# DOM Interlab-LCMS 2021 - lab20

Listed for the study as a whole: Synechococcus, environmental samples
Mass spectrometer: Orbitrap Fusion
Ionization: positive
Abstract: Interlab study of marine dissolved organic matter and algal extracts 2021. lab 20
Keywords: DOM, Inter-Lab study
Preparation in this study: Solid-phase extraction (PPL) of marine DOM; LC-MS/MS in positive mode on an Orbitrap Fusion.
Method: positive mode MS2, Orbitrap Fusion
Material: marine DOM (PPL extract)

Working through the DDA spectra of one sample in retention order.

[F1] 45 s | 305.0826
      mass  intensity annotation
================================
  305.0820        999 precursor
  289.9601         20
  287.1225         23
  287.0724         92 C10H16NaO8+ (loss of H2O)
  277.0354         19
  273.0559        133 C9H14NaO8+ (loss of CH4O)
  247.0775         43 C8H16NaO7+ (loss of C2H2O2)
  210.9972         25
  201.0714         47 C7H14NaO5+
  187.0560         56 C6H12NaO5+
  136.9897         12
  135.0012         11
  130.0192         11
Call: Ion C10H18NaO9+, likely [M+Na]+ of C10H18O9; structure open.

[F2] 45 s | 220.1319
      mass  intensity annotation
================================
  220.1316        999 precursor
  202.1211         64 C13H16NO+ (loss of H2O)
  202.1058         17
  188.1267         29
  188.1056         21 C12H14NO+ (loss of CH4O)
  179.1609         20
  174.1264         54 C12H16N+ (loss of CH2O2)
  160.1104         20 C11H14N+ (loss of C2H4O2)
  155.9319         46
  147.1031         24 C10H13N+•
  146.0798         17
  142.0488         19
  128.0695         27 C6H10NO2+ (loss of C7H8)
  120.0565         67  C8H8O+•
Call: The ion is C13H18NO2+.

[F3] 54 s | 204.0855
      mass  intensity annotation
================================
  204.0852         67 precursor
  186.0747        117 C8H12NO4+ (loss of H2O)
  181.0090         45
  180.9829         31
  168.0642         91 C8H10NO3+ (loss of 2 H2O)
  162.0751         26
  148.0365         22
  145.0484         37
  144.9573         21
  144.0644        592 C6H10NO3+ (loss of C2H4O2)
  138.0539        999 C7H8NO2+ (loss of CH6O3)
  127.0380         56 C6H7O3+ (loss of C2H7NO2)
  126.0540        585 C6H8NO2+ (loss of C2H6O3)
Call: C8H15NO6, seen as [M+H-H2O]+. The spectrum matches N-acetylglucosamine, CC(O)=NC1C(O)OC(CO)C(O)C1O (MSI level 2). Ambiguous: N-Acetyl-D-Mannosamine (CC(=O)NC(C=O)C(O)C(O)C(O)CO) fits too. Belongs to Organooxygen compounds.

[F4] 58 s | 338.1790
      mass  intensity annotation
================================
  338.1781        999 precursor
  320.1683        183 C14H26NO7+ (loss of H2O)
  320.1304         56
  320.0625         60
  306.1523        130 C13H24NO7+ (loss of CH4O)
  302.1215         49
  192.1212         69 C8H18NO4+
  174.1112        366 C8H16NO3+
  160.0956        889 C7H14NO3+
  148.0430         53
  148.0363        111
  148.0296         53
  142.0851         84 C7H12NO2+
  132.1009        170 C6H14NO2+
Call: Ion C14H28NO8+, likely [M+H]+ of C14H27NO8; structure open.

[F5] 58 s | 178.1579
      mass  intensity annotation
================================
  178.1576        999 precursor
  176.1420         96
  162.1264        158 C11H16N+ (loss of CH4)
  160.1107          7
  148.1109          9 C10H14N+ (loss of C2H6)
  146.0801         13
  136.1111         20 C9H14N+ (loss of C3H6)
  134.0953         14 C9H12N+ (loss of C3H8)
  133.1002        180 C10H13+ (loss of C2H7N)
  120.0799         32 C8H10N+ (loss of C4H10)
Call: Ion C12H20N+, likely [M+H]+ of C12H19N; structure open. Likely class: Benzene and substituted derivatives.
Ranked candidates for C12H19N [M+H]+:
2,6-Diisopropylaniline, CC(C)c1cccc(C(C)C)c1N (31%)
none of these (69%)
